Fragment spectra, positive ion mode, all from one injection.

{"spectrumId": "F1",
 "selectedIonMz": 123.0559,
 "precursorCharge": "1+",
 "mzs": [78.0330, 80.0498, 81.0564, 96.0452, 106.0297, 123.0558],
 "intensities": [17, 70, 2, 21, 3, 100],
 "annotation": ["C5H4N+ (CH3NO lost)", "C5H6N+ (HNCO lost)", "", "C5H6NO+ (HCN lost)", "C6H4NO+ (NH3 lost)", "C6H7N2O+ (precursor)"]}
Assignment: Best structure, with high confidence: Nicotinamide, NC(=O)c1cccnc1 (C6H6N2O, [M+H]+). Likely class: Pyridines and derivatives. RT = 196 s.
Candidates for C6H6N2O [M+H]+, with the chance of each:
- Nicotinamide, NC(=O)c1cccnc1 0.91
- not listed 0.09

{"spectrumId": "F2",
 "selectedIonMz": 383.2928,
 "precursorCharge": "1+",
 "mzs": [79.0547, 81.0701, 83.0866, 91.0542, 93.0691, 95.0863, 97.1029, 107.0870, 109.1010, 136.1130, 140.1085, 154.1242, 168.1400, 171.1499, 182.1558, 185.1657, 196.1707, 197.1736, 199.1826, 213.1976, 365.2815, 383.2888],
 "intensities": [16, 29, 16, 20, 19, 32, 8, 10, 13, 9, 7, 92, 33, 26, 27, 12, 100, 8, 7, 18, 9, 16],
 "annotation": ["C6H7+", "C6H9+", "C6H11+", "C7H7+", "C7H9+", "C7H11+", "C7H13+", "C8H11+", "C8H13+", "C9H14N+", "C8H14NO+", "C9H16NO+", "C10H18NO+", "C9H19N2O+", "C11H20NO+", "C10H21N2O+", "C12H22NO+", "", "C11H23N2O+", "C12H25N2O+", "C21H37N2O3+ (H2O lost)", "C21H39N2O4+ (precursor)"]}
Assignment: Composition C21H39N2O4+; not identified further. RT = 169 s

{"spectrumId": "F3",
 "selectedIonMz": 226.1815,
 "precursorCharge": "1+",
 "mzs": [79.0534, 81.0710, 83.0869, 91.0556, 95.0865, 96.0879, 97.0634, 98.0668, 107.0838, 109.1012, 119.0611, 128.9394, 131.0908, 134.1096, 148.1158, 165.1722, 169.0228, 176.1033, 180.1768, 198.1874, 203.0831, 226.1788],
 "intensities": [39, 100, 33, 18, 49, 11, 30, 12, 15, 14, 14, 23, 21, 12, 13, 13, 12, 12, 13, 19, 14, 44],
 "annotation": ["C6H7+", "C6H9+", "C6H11+", "C7H7+", "C7H11+", "", "C6H9O+", "", "", "C8H13+", "", "", "", "", "", "", "", "", "C12H22N+ (CH2O2 lost)", "C12H24NO+ (CO lost)", "", "C13H24NO2+ (precursor)"]}
Assignment: Composition C13H24NO2+; not identified further. RT = 180 s

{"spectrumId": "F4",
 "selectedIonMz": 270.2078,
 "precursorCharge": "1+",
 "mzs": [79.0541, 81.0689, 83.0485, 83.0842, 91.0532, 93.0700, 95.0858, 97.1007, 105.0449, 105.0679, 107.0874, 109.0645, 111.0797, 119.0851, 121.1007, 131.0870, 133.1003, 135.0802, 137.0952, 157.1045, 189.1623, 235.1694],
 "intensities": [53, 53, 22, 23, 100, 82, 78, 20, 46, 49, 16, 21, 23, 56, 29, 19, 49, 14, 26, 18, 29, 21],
 "annotation": ["C6H7+", "C6H9+", "C5H7O+", "C6H11+", "C7H7+", "C7H9+", "C7H11+", "C7H13+", "", "", "C8H11+", "C7H9O+", "C7H11O+", "C9H11+", "C9H13+", "C10H11+", "C10H13+", "C9H11O+", "C9H13O+", "", "C14H21+ (CH7NO3 lost)", "C15H23O2+ (H2O + NH3 lost)"]}
Assignment: Composition C15H28NO3+; not identified further. RT = 183 s

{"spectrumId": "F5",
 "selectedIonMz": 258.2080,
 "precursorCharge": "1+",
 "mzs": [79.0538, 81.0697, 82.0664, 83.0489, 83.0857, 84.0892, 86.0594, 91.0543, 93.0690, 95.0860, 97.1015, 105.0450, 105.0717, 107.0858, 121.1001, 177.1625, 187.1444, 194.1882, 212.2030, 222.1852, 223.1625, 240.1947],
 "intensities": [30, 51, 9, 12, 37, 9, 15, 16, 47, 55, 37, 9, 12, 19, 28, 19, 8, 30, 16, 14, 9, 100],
 "annotation": ["C6H7+", "C6H9+", "C5H8N+", "C5H7O+", "C6H11+", "", "C4H8NO+", "C7H7+", "C7H9+", "C7H11+", "C7H13+", "", "C8H9+", "C8H11+", "C9H13+", "C13H21+ (CH7NO3 lost)", "", "", "C13H26NO+ (CH2O2 lost)", "C14H24NO+ (2 H2O lost)", "", "C14H26NO2+ (H2O lost)"]}
Assignment: Ion C14H28NO3+, likely [M+H]+ of C14H27NO3; structure open. RT = 182 s.
Candidates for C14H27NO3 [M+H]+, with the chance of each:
- 14-amino-14-oxotetradecanoic acid, NC(=O)CCCCCCCCCCCCC(=O)O (in silico) 0.15
- not listed 0.85

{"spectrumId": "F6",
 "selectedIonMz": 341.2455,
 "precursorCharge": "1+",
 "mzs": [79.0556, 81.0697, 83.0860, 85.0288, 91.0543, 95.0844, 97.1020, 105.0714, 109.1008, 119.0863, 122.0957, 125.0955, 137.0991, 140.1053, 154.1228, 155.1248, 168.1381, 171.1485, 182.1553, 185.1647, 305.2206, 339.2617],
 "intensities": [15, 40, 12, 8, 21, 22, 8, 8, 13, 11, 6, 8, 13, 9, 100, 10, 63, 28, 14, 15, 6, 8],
 "annotation": ["C6H7+", "C6H9+", "C6H11+", "C4H5O2+", "C7H7+", "C7H11+", "C7H13+", "C8H9+", "C8H13+", "C9H11+", "C8H12N+", "C8H13O+", "", "", "C9H16NO+", "", "C10H18NO+", "C9H19N2O+", "C11H20NO+", "C10H21N2O+", "C18H29N2O2+ (2 H2O lost)", ""]}
Assignment: Ion C18H33N2O4+, likely [M+H]+ of C18H32N2O4; structure open. RT = 176 s

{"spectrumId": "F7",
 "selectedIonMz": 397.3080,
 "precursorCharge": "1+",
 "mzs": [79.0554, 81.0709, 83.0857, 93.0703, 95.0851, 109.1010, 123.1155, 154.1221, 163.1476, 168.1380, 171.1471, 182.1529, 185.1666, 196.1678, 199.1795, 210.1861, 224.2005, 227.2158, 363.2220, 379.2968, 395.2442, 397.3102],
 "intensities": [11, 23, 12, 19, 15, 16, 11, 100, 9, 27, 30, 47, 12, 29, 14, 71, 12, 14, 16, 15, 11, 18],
 "annotation": ["C6H7+", "C6H9+", "C6H11+", "C7H9+", "C7H11+", "C8H13+", "C9H15+", "C9H16NO+", "C12H19+", "C10H18NO+", "", "C11H20NO+", "C10H21N2O+", "", "C11H23N2O+", "C13H24NO+", "C14H26NO+", "", "", "C22H39N2O3+ (H2O lost)", "", "C22H41N2O4+ (precursor)"]}
Assignment: Composition C22H41N2O4+; not identified further. RT = 176 s

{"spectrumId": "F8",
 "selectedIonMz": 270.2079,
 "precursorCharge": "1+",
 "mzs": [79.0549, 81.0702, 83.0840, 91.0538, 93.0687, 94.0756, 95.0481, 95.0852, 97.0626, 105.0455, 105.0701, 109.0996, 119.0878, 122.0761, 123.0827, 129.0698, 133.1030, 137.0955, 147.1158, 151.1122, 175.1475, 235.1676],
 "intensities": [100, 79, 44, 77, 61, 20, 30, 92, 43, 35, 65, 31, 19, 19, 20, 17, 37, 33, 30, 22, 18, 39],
 "annotation": ["C6H7+", "C6H9+", "", "C7H7+", "C7H9+", "", "C6H7O+", "C7H11+", "", "", "C8H9+", "", "", "", "", "C10H9+", "C10H13+", "C9H13O+", "C11H15+", "C10H15O+", "C13H19+ (C2H9NO3 lost)", "C15H23O2+ (H2O + NH3 lost)"]}
Assignment: Composition C15H28NO3+; not identified further. RT = 184 s

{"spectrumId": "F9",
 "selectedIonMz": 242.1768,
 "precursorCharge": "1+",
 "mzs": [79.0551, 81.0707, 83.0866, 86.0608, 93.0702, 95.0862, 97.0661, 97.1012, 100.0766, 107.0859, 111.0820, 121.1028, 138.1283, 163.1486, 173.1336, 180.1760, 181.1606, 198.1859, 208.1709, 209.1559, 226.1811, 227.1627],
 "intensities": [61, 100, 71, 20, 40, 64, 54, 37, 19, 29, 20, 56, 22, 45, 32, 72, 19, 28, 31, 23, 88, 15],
 "annotation": ["C6H7+", "C6H9+", "C6H11+", "C4H8NO+", "C7H9+", "C7H11+", "C6H9O+", "C7H13+", "C5H10NO+", "C8H11+", "C7H11O+", "C9H13+", "C9H16N+", "C12H19+ (CH5NO3 lost)", "", "C12H22N+ (CH2O3 lost)", "C12H21O+ (CH3NO2 lost)", "C12H24NO+ (CO2 lost)", "", "", "", ""]}
Assignment: Composition C13H24NO3+; not identified further. RT = 170 s.
Candidates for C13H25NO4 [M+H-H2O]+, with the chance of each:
- 13-(hydroxyamino)-13-oxotridecanoic acid, O=C(O)CCCCCCCCCCCC(=O)NO 0.17
- not listed 0.83

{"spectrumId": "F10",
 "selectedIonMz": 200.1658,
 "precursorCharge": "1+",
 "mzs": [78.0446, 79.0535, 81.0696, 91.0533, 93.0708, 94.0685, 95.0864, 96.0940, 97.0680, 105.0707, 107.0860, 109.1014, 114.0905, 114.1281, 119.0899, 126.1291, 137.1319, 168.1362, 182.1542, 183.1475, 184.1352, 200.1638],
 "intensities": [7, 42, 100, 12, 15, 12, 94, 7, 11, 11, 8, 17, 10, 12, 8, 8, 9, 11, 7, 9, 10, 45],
 "annotation": ["", "C6H7+", "C6H9+", "C7H7+", "C7H9+", "", "C7H11+", "", "", "C8H9+ (C3H13NO2 lost)", "C8H11+ (C3H11NO2 lost)", "C8H13+ (C3H9NO2 lost)", "", "", "", "", "C10H17+ (CH5NO2 lost)", "", "C11H20NO+ (H2O lost)", "", "C10H18NO2+ (CH4 lost)", "C11H22NO2+ (precursor)"]}
Assignment: Ion formula probably C11H22NO2+. RT = 167 s

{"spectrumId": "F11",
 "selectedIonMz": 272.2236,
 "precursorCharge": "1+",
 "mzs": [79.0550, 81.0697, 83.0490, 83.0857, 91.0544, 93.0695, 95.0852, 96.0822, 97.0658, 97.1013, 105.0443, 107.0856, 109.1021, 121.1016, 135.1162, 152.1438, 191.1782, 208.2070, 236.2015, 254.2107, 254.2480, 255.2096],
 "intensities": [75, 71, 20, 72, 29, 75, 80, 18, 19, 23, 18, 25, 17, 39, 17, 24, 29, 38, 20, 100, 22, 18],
 "annotation": ["C6H7+", "C6H9+", "C5H7O+", "C6H11+", "C7H7+", "C7H9+", "C7H11+", "C6H10N+", "C6H9O+", "C7H13+", "", "C8H11+", "C8H13+", "C9H13+", "C10H15+", "C10H18N+", "C14H23+ (CH7NO3 lost)", "C14H26N+ (CH2O2 + H2O lost)", "C15H26NO+ (2 H2O lost)", "C15H28NO2+ (H2O lost)", "", ""]}
Assignment: Ion C15H30NO3+, likely [M+H]+ of C15H29NO3; structure open. RT = 190 s.
Candidates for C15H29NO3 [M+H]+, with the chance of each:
- 15-amino-15-oxopentadecanoic acid, NC(=O)CCCCCCCCCCCCCC(=O)O (in silico) 0.16
- not listed 0.84

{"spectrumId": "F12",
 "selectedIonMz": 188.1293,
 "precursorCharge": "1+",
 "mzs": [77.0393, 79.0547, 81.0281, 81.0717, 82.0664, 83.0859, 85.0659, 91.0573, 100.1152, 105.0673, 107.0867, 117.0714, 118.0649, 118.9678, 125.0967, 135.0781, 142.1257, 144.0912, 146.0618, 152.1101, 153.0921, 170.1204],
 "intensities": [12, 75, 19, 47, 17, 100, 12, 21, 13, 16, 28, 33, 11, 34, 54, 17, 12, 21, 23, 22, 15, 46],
 "annotation": ["C6H5+", "C6H7+", "", "C6H9+", "C5H8N+", "C6H11+", "C5H9O+", "", "", "", "C8H11+ (CH7NO3 lost)", "C9H9+ (H9NO3 lost)", "C8H8N+ (CH10O3 lost)", "", "C8H13O+ (CH5NO2 lost)", "", "", "", "", "", "C9H13O2+ (H2O + NH3 lost)", ""]}
Assignment: Composition C9H18NO3+; not identified further. RT = 169 s.
Candidates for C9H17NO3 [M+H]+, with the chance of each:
- 9-amino-9-oxononanoic acid, NC(=O)CCCCCCCC(=O)O 0.14
- 8-amino-7-oxononanoic acid, CC(N)C(=O)CCCCCC(=O)O 0.12
- 2-Butenyl-4-methyl-threonine, CC=CCC(C)C(O)C(N)C(=O)O 0.03
- not listed 0.71

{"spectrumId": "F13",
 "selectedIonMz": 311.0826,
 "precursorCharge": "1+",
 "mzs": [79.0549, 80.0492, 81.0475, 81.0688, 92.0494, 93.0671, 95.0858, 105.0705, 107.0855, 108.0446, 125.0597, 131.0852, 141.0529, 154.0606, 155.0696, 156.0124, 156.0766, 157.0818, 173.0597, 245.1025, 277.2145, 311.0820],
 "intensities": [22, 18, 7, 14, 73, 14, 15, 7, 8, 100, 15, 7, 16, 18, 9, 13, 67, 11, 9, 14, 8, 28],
 "annotation": ["", "C5H6N+", "", "", "C6H6N+", "", "", "", "", "C6H6NO+", "C7H9O2+", "", "", "C6H8N3O2+", "C8H11O3+", "C6H6NO2S+", "C6H10N3O2+", "", "", "C12H13N4O2+ (H2O2S lost)", "", "C12H15N4O4S+ (precursor)"]}
Assignment: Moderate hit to Sulfadimethoxine, COc1cc(NS(=O)(=O)c2ccc(N)cc2)nc(OC)n1; C12H14N4O4S as [M+H]+. The formula is firmer than the structure. Belongs to Benzenoids / Benzene and substituted derivatives. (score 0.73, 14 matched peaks). RT = 190 s

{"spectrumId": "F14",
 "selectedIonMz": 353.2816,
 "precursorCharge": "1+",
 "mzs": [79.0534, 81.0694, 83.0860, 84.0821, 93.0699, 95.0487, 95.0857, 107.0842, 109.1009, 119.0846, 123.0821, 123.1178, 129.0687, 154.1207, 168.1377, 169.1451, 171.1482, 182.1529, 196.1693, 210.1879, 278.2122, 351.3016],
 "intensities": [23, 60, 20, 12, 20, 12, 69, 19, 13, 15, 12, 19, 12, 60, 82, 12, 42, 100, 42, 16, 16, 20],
 "annotation": ["C6H7+", "C6H9+", "C6H11+", "C5H10N+", "C7H9+", "C6H7O+", "C7H11+", "C8H11+", "C8H13+", "C9H11+", "C8H11O+", "C9H15+", "C10H9+", "", "C10H18NO+", "", "C9H19N2O+", "C11H20NO+", "C12H22NO+", "", "C17H28NO2+ (C3H9NO lost)", ""]}
Assignment: Best formula C20H36N2O3 as [M+H]+; not identified further. RT = 184 s

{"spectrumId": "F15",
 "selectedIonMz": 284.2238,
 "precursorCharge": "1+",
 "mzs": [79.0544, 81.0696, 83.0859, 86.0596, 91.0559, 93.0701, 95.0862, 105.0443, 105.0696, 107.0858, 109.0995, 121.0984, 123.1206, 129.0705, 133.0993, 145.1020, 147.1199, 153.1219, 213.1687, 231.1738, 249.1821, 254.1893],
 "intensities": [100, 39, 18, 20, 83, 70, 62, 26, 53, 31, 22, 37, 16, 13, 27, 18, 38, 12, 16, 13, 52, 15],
 "annotation": ["C6H7+", "C6H9+", "C6H11+", "C4H8NO+", "C7H7+", "C7H9+", "C7H11+", "", "C8H9+", "C8H11+", "", "", "", "C10H9+", "", "C11H13+", "", "", "", "C16H23O+ (2 H2O + NH3 lost)", "", ""]}
Assignment: Composition C16H30NO3+; not identified further. RT = 192 s

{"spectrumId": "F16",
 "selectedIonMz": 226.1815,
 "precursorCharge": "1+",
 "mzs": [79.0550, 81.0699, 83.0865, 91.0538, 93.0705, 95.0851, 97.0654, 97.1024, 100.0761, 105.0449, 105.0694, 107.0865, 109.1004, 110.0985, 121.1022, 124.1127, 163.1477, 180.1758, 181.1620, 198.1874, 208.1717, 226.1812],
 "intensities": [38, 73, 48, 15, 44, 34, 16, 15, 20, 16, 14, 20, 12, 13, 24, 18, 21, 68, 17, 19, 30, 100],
 "annotation": ["C6H7+", "C6H9+", "C6H11+", "C7H7+", "C7H9+", "C7H11+", "C6H9O+", "C7H13+", "C5H10NO+", "", "C8H9+", "C8H11+", "C8H13+", "", "C9H13+", "C8H14N+", "C12H19+ (CH5NO2 lost)", "C12H22N+ (CH2O2 lost)", "", "", "C13H22NO+ (H2O lost)", "C13H24NO2+ (precursor)"]}
Assignment: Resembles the [M+H-H2O]+ spectrum of Brassylic acid (O=C(O)CCCCCCCCCCCC(=O)O, m/z 227.1642); the precursor differs by +HN -O. (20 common, 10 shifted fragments) Ion formula C13H24NO2+. The link is tentative. RT = 170 s

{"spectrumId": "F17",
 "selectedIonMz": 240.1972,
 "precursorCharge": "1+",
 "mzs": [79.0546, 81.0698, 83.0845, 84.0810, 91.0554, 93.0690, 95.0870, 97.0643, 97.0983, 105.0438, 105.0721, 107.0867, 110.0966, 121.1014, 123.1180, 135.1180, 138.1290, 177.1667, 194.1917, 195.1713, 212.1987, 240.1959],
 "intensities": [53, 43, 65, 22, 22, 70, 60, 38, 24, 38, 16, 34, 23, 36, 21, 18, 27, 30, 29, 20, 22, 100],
 "annotation": ["C6H7+", "C6H9+", "C6H11+", "C5H10N+", "C7H7+", "C7H9+", "C7H11+", "C6H9O+", "", "", "", "C8H11+", "C7H12N+", "C9H13+", "C9H15+", "C10H15+", "C9H16N+", "", "C13H24N+ (CH2O2 lost)", "", "", "C14H26NO2+ (precursor)"]}
Assignment: Composition C14H26NO2+; not identified further. RT = 180 s

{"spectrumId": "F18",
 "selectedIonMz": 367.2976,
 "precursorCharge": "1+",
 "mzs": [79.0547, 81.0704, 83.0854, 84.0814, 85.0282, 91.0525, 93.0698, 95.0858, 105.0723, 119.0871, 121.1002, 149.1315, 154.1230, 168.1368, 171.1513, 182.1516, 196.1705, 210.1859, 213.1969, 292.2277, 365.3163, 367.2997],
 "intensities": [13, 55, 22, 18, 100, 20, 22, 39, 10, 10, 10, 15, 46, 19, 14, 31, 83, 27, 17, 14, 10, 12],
 "annotation": ["C6H7+", "C6H9+", "C6H11+", "C5H10N+", "C4H5O2+", "", "C7H9+", "C7H11+", "", "C9H11+", "C9H13+", "C11H17+", "C9H16NO+", "", "C9H19N2O+", "", "C12H22NO+", "C13H24NO+", "C12H25N2O+", "C18H30NO2+ (C3H9NO lost)", "", "C21H39N2O3+ (precursor)"]}
Assignment: Best formula C21H38N2O3 as [M+H]+; not identified further. RT = 190 s

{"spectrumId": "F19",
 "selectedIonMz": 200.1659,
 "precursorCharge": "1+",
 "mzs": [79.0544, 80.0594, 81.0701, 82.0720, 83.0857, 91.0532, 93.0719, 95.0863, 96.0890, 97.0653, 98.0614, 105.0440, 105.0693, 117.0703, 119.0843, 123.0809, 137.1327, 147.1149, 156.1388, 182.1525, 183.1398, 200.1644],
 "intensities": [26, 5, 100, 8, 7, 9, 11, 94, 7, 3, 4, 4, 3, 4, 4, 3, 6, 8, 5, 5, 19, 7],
 "annotation": ["C6H7+", "", "C6H9+", "", "C6H11+", "C7H7+", "", "C7H11+", "", "", "", "", "", "", "C9H11+ (C2H11NO2 lost)", "", "C10H17+ (CH5NO2 lost)", "", "C9H18NO+ (C2H4O lost)", "C11H20NO+ (H2O lost)", "C11H19O2+ (NH3 lost)", "C11H22NO2+ (precursor)"]}
Assignment: Ion formula probably C11H22NO2+. RT = 165 s

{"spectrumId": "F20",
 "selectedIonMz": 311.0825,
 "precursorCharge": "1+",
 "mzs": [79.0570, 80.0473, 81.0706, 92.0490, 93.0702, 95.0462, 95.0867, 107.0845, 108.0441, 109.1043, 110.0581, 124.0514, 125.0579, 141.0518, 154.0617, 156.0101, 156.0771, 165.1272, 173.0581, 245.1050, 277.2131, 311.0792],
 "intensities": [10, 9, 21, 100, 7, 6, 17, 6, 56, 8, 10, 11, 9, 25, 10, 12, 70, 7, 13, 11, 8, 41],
 "annotation": ["", "", "", "C6H6N+", "", "", "", "", "C6H6NO+", "", "", "C5H6N3O+", "", "", "C6H8N3O2+", "", "C6H10N3O2+", "", "", "C12H13N4O2+ (H2O2S lost)", "", "C12H15N4O4S+ (precursor)"]}
Assignment: Tentative: Sulfadimethoxine (C12H14N4O4S, [M+H]+), c1cc(N)ccc1S(=O)(=O)Nc1cc(OC)nc(OC)n1, or a close isomer. Class: Benzenoids > Benzene and substituted derivatives. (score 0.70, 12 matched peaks). RT = 189 s

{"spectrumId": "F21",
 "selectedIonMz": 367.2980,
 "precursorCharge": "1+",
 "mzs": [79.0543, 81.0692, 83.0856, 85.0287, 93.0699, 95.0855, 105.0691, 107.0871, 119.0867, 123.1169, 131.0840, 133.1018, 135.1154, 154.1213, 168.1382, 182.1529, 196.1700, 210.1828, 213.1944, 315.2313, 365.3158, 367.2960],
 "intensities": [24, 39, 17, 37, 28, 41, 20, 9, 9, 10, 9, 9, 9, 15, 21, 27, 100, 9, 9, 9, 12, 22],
 "annotation": ["C6H7+", "C6H9+", "C6H11+", "C4H5O2+", "C7H9+", "C7H11+", "C8H9+", "C8H11+", "C9H11+", "C9H15+", "", "C10H13+", "C10H15+", "C9H16NO+", "C10H18NO+", "C11H20NO+", "C12H22NO+", "", "C12H25N2O+", "", "", "C21H39N2O3+ (precursor)"]}
Assignment: Level 4: C21H38N2O3 | [M+H]+. RT = 188 s

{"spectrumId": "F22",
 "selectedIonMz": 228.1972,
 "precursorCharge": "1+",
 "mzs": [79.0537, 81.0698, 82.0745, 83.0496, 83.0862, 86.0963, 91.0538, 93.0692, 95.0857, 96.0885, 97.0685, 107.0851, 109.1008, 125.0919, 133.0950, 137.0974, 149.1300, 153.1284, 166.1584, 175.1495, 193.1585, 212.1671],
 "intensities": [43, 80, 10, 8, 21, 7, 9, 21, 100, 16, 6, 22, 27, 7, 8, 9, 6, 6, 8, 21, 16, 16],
 "annotation": ["C6H7+", "C6H9+", "", "C5H7O+", "C6H11+", "C5H12N+", "C7H7+", "C7H9+", "C7H11+", "", "", "C8H11+", "C8H13+", "", "", "", "", "C10H17O+ (C3H9NO lost)", "C11H20N+ (C2H6O2 lost)", "C13H19+ (2 H2O + NH3 lost)", "C13H21O+ (H2O + NH3 lost)", "C12H22NO2+ (CH4 lost)"]}
Assignment: Composition C13H26NO2+; not identified further. RT = 181 s

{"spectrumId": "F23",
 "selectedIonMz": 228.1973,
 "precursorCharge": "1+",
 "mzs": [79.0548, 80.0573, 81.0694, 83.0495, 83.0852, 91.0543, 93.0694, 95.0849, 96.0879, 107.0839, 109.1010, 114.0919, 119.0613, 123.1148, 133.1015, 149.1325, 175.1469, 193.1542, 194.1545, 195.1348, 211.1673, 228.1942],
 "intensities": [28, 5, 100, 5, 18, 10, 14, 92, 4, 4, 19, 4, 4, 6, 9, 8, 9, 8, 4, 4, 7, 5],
 "annotation": ["C6H7+", "", "C6H9+", "C5H7O+", "C6H11+", "C7H7+", "C7H9+", "C7H11+", "", "", "C8H13+", "", "", "", "C10H13+ (C3H13NO2 lost)", "C11H17+ (C2H9NO2 lost)", "C13H19+ (2 H2O + NH3 lost)", "", "", "", "", "C13H26NO2+ (precursor)"]}
Assignment: Composition C13H26NO2+; not identified further. RT = 182 s

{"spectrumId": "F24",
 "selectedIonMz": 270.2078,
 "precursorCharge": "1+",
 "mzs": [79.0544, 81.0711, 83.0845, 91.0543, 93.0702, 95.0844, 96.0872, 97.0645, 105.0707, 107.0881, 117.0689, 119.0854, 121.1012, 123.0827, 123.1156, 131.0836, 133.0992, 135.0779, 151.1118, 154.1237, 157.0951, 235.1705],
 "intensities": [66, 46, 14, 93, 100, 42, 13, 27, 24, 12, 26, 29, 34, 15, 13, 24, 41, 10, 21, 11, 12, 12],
 "annotation": ["C6H7+", "C6H9+", "C6H11+", "C7H7+", "C7H9+", "C7H11+", "", "C6H9O+", "C8H9+", "", "C9H9+", "C9H11+", "C9H13+", "", "C9H15+", "", "", "", "C10H15O+", "C9H16NO+", "", "C15H23O2+ (H2O + NH3 lost)"]}
Assignment: Composition C15H28NO3+; not identified further. RT = 183 s

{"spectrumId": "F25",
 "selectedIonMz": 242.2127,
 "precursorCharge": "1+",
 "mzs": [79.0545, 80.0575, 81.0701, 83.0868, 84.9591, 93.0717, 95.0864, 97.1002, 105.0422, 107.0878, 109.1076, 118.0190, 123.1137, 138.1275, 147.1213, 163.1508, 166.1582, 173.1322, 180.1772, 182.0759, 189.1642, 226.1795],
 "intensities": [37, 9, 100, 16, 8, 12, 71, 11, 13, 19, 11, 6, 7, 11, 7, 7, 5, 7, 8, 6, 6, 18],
 "annotation": ["C6H7+", "", "C6H9+", "C6H11+", "", "", "C7H11+", "C7H13+", "", "", "", "", "", "C9H16N+", "", "", "C11H20N+ (C3H8O2 lost)", "", "", "", "C14H21+ (2 H2O + NH3 lost)", "C13H24NO2+ (CH4 lost)"]}
Assignment: Composition C14H28NO2+; not identified further. RT = 194 s

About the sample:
Sample origin: Mus musculus
MS platform: maXis
Run details: material: footpad tissue
Title: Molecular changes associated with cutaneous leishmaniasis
Tags: Leishmania major, cutaneous leishmaniasis, footpads, cell culture, parasite
